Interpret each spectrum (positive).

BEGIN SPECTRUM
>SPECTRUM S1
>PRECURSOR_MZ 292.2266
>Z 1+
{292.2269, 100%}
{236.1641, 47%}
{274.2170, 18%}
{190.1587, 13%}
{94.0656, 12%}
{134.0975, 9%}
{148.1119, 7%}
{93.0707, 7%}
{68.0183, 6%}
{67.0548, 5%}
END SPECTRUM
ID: Ion formula C18H30NO2+; adduct and structure open. (p = 0.99). tR 6.7 min.
Fragment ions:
- 67.0548 = C5H7+
- 93.0707 = C7H9+
- 94.0656 = C6H8N+
- 134.0975 = C9H12N+
- 148.1119 = C10H14N+
- 190.1587 = C13H20N+
- 236.1641 = C14H22NO2+ loss of C4H8
- 274.2170 = C18H28NO+ loss of H2O
- 292.2269 = C18H30NO2+ (precursor)

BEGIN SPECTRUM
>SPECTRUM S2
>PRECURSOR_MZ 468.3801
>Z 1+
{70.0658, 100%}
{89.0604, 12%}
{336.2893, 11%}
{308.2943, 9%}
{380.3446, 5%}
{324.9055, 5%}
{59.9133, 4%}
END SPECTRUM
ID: Ion formula C26H50N3O4+; adduct and structure open. (p = 0.93). tR 7.1 min.
Fragment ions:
- 70.0658 = C4H8N+
- 308.2943 = C20H38NO+
- 336.2893 = C21H38NO2+

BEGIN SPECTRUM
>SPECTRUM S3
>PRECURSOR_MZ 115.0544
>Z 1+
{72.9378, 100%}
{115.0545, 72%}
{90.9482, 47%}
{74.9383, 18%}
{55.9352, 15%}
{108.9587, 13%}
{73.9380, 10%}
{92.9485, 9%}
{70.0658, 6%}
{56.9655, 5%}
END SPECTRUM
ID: Not annotated. tR 4.0 min.

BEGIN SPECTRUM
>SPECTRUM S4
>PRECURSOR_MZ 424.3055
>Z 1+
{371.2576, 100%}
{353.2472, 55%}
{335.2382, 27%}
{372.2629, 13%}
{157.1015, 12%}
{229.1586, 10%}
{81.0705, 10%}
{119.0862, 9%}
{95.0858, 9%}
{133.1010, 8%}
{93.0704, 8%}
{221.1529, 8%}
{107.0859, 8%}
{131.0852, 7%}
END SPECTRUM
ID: Ion C24H42NO5+, likely [M+NH4]+ of C24H38O5; structure open. Class: Steroids and steroid derivatives. (p = 1.00). tR 4.4 min.
Fragment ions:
- 81.0705 = C6H9+
- 93.0704 = C7H9+
- 95.0858 = C7H11+
- 107.0859 = C8H11+
- 119.0862 = C9H11+
- 131.0852 = C10H11+
- 133.1010 = C10H13+
- 157.1015 = C12H13+
- 229.1586 = C16H21O+
- 335.2382 = C24H31O+ loss of H11NO4
- 353.2472 = C24H33O2+ loss of H9NO3
- 371.2576 = C24H35O3+ loss of 2 H2O + NH3
Ranked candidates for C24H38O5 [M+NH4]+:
- 3-alpha-7-beta-12-keto, CC(CCC(=O)O)C1CCC2C3C(O)CC4CC(O)CCC4(C)C3CC(=O)C12C: 0.18
- 6alpha,7alpha-Dihydroxy-3-oxo-5beta-cholan-24-oic Acid, CC(CCC(=O)O)C1CCC2C3C(O)C(O)C4CC(=O)CCC4(C)C3CCC12C: 0.08
- 6beta,12alpha-Dihydroxy-3-oxo-5beta-cholan-24-oic Acid, CC(CCC(=O)O)C1CCC2C3CC(O)C4CC(=O)CCC4(C)C3CC(O)C12C: 0.07
- CC(CCC(=O)O)C1CCC2C3C(CCC12C)C1(C)CCC(O)CC1(O)C3C=O: 0.04
- not listed: 0.63

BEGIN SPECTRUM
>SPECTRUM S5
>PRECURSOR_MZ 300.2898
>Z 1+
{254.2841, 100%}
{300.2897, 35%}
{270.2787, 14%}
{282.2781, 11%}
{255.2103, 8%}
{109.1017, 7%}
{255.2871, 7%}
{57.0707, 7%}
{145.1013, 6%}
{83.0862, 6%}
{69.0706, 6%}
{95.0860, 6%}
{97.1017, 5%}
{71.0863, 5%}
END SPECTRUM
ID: Ion C18H38NO2+, likely [M+H]+ of C18H37NO2; structure open. (p = 0.85). tR 6.2 min.
Fragment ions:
- 57.0707 = C4H9+
- 69.0706 = C5H9+
- 71.0863 = C5H11+
- 83.0862 = C6H11+
- 95.0860 = C7H11+
- 97.1017 = C7H13+
- 109.1017 = C8H13+
- 254.2841 = C17H36N+ loss of CH2O2
- 270.2787 = C17H36NO+ loss of CH2O
- 300.2897 = C18H38NO2+ (precursor)
Ranked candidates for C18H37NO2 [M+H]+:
- 2-aminooctadecanoic acid, CCCCCCCCCCCCCCCCC(N)C(=O)O: 0.06
- 3-dehydro-sphinganine, CCCCCCCCCCCCCCCC(=O)C(N)CO: 0.05
- not listed: 0.89

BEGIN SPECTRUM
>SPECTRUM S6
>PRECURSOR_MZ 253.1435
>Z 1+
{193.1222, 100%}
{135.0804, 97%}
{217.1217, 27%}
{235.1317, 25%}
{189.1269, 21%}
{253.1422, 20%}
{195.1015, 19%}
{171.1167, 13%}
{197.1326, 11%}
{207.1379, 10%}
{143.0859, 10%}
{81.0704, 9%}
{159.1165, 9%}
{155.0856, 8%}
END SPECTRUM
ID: Ion C14H21O4+, likely [M+H]+ of C14H20O4; structure open. (p = 0.81). tR 3.2 min.
Fragment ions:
- 81.0704 = C6H9+
- 135.0804 = C9H11O+
- 143.0859 = C11H11+
- 155.0856 = C12H11+ loss of C2H10O4
- 159.1165 = C12H15+ loss of C2H6O4
- 171.1167 = C13H15+ loss of CH6O4
- 189.1269 = C13H17O+ loss of CH2O2 + H2O
- 193.1222 = C12H17O2+ loss of C2H4O2
- 195.1015 = C11H15O3+ loss of C3H6O
- 207.1379 = C13H19O2+ loss of CH2O2
- 253.1422 = C14H21O4+ (precursor)
Ranked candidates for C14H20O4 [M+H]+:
- CC1CCC2CC(=O)OC3OC4(C)CCC1C23O4: 0.13
- not listed: 0.87

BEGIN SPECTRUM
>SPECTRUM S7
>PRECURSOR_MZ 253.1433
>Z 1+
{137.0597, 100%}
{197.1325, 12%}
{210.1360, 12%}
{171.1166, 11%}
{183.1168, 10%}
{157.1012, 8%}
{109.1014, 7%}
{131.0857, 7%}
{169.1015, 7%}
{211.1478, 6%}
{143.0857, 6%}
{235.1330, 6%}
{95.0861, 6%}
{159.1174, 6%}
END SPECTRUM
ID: Ion C14H21O4+, likely [M+H]+ of C14H20O4; structure open. (p = 0.92). tR 4.1 min.
Fragment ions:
- 95.0861 = C7H11+
- 109.1014 = C8H13+
- 131.0857 = C10H11+
- 137.0597 = C8H9O2+
- 143.0857 = C11H11+
- 157.1012 = C12H13+ loss of C2H8O4
- 159.1174 = C12H15+ loss of C2H6O4
- 169.1015 = C13H13+ loss of CH8O4
- 171.1166 = C13H15+ loss of CH6O4
- 235.1330 = C14H19O3+ loss of H2O
Ranked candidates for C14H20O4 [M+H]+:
- 7-(3-hydroxy-5-methoxyphenyl)heptanoic acid, COc1cc(O)cc(CCCCCCC(=O)O)c1: 0.07
- COc1cc(CCCCCCC(=O)O)ccc1O (in silico): 0.06
- not listed: 0.87

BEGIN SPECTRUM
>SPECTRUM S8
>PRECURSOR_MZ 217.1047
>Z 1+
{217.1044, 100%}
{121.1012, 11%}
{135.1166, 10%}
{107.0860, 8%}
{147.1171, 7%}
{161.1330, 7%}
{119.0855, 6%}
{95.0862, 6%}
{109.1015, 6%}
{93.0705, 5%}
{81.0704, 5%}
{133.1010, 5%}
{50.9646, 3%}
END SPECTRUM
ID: Precursor ion composition C14H17S+; no structure assigned. tR 6.6 min.
Fragment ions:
- 81.0704 = C6H9+
- 93.0705 = C7H9+
- 95.0862 = C7H11+
- 107.0860 = C8H11+
- 109.1015 = C8H13+
- 119.0855 = C9H11+ loss of C5H6S
- 121.1012 = C9H13+ loss of C5H4S
- 133.1010 = C10H13+ loss of C4H4S
- 135.1166 = C10H15+ loss of C4H2S
- 147.1171 = C11H15+ loss of C3H2S
- 217.1044 = C14H17S+ (precursor)

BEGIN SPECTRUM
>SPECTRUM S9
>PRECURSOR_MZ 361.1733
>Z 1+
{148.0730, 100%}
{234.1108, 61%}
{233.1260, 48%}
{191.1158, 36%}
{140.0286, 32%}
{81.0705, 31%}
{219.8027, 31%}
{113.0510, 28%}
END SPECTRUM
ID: Unknown. tR 3.0 min.

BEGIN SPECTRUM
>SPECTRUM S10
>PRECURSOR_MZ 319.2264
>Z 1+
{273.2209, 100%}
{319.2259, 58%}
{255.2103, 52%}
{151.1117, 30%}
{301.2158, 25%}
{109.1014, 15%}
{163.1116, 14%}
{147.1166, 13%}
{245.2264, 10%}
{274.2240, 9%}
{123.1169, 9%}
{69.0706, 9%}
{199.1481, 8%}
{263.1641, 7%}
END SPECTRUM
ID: Level 3: related to the [M+H-H2O]+ ion of 7-hydroxy-1,4a-dimethyl-9-oxo-7-propan-2-yl-2,3,4,4b,5,6,10,10a-octahydrophenanthrene-1-carboxylic acid, CC(C)C1(O)C=C2C(=O)CC3C(C)(C(=O)O)CCCC3(C)C2CC1, with +H2 (+2.0157 Da). Ion formula C20H31O3+. Probably two more hydrogens (a reduced form); the site is not known. The scaffold is a hypothesis. tR 5.1 min.
Fragment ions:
- 109.1014 = C8H13+
- 123.1169 = C9H15+
- 147.1166 = C11H15+
- 151.1117 = C10H15O+
- 163.1116 = C11H15O+
- 199.1481 = C15H19+
- 245.2264 = C18H29+ loss of C2H2O3
- 255.2103 = C19H27+ loss of CH2O2 + H2O
- 263.1641 = C16H23O3+ loss of C4H8
- 273.2209 = C19H29O+ loss of CH2O2
- 301.2158 = C20H29O2+ loss of H2O
- 319.2259 = C20H31O3+ (precursor)

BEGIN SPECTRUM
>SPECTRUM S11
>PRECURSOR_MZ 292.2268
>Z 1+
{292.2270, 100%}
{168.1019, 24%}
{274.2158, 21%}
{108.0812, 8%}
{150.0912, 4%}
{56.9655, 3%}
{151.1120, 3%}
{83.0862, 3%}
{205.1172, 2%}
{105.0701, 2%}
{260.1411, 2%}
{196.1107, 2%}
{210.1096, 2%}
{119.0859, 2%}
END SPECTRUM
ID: Ion formula C18H30NO2+; adduct and structure open. (p = 0.97). tR 4.0 min.
Fragment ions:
- 83.0862 = C6H11+
- 105.0701 = C8H9+
- 108.0812 = C7H10N+
- 119.0859 = C9H11+
- 150.0912 = C9H12NO+
- 151.1120 = C10H15O+
- 168.1019 = C9H14NO2+
- 292.2270 = C18H30NO2+ (precursor)

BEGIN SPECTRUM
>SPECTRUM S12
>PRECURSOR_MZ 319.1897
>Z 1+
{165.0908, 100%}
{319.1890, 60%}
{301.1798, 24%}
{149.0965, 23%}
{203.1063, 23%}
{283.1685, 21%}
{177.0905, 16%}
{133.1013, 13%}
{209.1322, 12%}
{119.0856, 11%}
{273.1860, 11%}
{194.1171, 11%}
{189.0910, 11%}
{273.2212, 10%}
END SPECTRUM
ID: Unassigned. tR 4.9 min.

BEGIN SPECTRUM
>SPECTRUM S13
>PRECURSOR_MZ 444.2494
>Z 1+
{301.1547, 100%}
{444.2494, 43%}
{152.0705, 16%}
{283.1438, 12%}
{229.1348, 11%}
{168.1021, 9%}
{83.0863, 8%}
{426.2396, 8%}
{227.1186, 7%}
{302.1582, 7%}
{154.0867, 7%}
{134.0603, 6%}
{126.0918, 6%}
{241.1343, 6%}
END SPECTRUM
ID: Ion C24H34N3O5+, likely [M+H]+ of C24H33N3O5; structure open. (p = 0.89). tR 3.4 min.
Fragment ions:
- 83.0863 = C6H11+
- 126.0918 = C7H12NO+
- 134.0603 = C8H8NO+
- 152.0705 = C8H10NO2+
- 154.0867 = C8H12NO2+
- 168.1021 = C9H14NO2+
- 227.1186 = C14H15N2O+
- 229.1348 = C14H17N2O+
- 241.1343 = C15H17N2O+
- 283.1438 = C17H19N2O2+
- 301.1547 = C17H21N2O3+
- 426.2396 = C24H32N3O4+ loss of H2O
- 444.2494 = C24H34N3O5+ (precursor)

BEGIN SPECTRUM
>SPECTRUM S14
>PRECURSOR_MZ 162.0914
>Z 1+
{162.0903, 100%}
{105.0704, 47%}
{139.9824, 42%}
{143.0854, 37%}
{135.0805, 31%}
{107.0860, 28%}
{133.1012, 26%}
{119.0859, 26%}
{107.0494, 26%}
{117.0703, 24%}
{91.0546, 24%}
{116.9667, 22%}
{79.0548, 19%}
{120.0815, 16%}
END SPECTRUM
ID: Ion formula C10H12NO+; adduct and structure open. (p = 0.94). tR 3.3 min.
Fragment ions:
- 79.0548 = C6H7+ loss of C4H5NO
- 91.0546 = C7H7+ loss of C3H5NO
- 105.0704 = C8H9+ loss of C2H3NO
- 107.0494 = C7H7O+ loss of C3H5N
- 107.0860 = C8H11+ loss of C2HNO
- 117.0703 = C9H9+ loss of CH3NO
- 119.0859 = C9H11+ loss of HNCO
- 120.0815 = C8H10N+ loss of C2H2O
- 135.0805 = C9H11O+ loss of HCN
- 162.0903 = C10H12NO+ (precursor)

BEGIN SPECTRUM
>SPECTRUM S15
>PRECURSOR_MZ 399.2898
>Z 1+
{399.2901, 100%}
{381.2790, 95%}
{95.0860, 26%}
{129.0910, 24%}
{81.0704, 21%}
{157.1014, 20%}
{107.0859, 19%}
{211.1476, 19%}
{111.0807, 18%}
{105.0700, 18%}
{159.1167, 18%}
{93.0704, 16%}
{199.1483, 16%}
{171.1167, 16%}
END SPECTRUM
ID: Ion formula C26H39O3+; adduct and structure open. Class: Steroids and steroid derivatives. (p = 0.99). tR 3.6 min.
Fragment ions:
- 81.0704 = C6H9+
- 93.0704 = C7H9+
- 95.0860 = C7H11+
- 105.0700 = C8H9+
- 107.0859 = C8H11+
- 111.0807 = C7H11O+
- 129.0910 = C7H13O2+
- 157.1014 = C12H13+
- 159.1167 = C12H15+
- 171.1167 = C13H15+
- 199.1483 = C15H19+
- 211.1476 = C16H19+
- 381.2790 = C26H37O2+ loss of H2O
- 399.2901 = C26H39O3+ (precursor)

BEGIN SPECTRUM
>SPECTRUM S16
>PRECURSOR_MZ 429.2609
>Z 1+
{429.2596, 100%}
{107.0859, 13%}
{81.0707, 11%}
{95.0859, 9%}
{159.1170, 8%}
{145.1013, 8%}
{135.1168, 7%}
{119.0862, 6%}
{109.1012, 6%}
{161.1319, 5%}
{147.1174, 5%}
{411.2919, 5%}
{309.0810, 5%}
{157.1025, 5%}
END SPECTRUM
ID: Ion C24H38NaO5+, likely [M+Na]+ of C24H38O5; structure open. (p = 0.98). tR 4.8 min.
Fragment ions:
- 81.0707 = C6H9+
- 95.0859 = C7H11+
- 107.0859 = C8H11+
- 109.1012 = C8H13+
- 119.0862 = C9H11+
- 135.1168 = C10H15+
- 145.1013 = C11H13+
- 147.1174 = C11H15+
- 157.1025 = C12H13+
- 159.1170 = C12H15+
- 161.1319 = C12H17+
- 429.2596 = C24H38NaO5+ (precursor)
Ranked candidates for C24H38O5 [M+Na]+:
- 3-Dehydrocholic acid, CC(CCC(=O)O)C1CCC2C3C(O)CC4CC(=O)CCC4(C)C3CC(O)C12C: 0.23
- 3alpha,6beta,7beta-Trihydroxy-5beta-chol-22-en-24-oic Acid, CC(C=CC(=O)O)C1CCC2C3C(O)C(O)C4CC(O)CCC4(C)C3CCC12C: 0.15
- not listed: 0.62

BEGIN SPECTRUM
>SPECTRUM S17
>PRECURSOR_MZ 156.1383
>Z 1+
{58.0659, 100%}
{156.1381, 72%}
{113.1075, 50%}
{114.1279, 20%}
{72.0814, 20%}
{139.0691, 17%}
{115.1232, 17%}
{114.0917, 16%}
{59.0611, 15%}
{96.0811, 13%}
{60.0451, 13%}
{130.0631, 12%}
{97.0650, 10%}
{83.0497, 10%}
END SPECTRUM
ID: Ion formula C9H18NO+; adduct and structure open. (p = 0.99). tR 11.8 min.
Fragment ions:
- 58.0659 = C3H8N+ loss of C6H10O
- 60.0451 = C2H6NO+ loss of C7H12
- 72.0814 = C4H10N+ loss of C5H8O
- 83.0497 = C5H7O+ loss of C4H11N
- 96.0811 = C6H10N+ loss of C3H8O
- 97.0650 = C6H9O+ loss of C3H9N
- 114.0917 = C6H12NO+ loss of C3H6
- 114.1279 = C7H16N+ loss of C2H2O
- 156.1381 = C9H18NO+ (precursor)
Ranked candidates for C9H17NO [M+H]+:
- Triacetonamine, CC1(C)CC(=O)CC(C)(C)N1: 0.26
- not listed: 0.74

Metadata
Species: Rattus norvegicus
Acquired on: Q Exactive
Study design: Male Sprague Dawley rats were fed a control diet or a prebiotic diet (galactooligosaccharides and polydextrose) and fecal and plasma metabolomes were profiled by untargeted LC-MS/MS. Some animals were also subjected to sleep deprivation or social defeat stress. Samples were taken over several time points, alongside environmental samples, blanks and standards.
Material: feces
Time: time point 2
Extract: methanol-water methanol-water (1:1)
Method: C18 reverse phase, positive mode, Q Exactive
Treatment: prebiotic diet (GOS and polydextrose)
Latitude and longitude as deposited: 42.06 N, 87.67 W
Strain: Sprague Dawley
Dataset: ONR Primary - Stool and Plasma
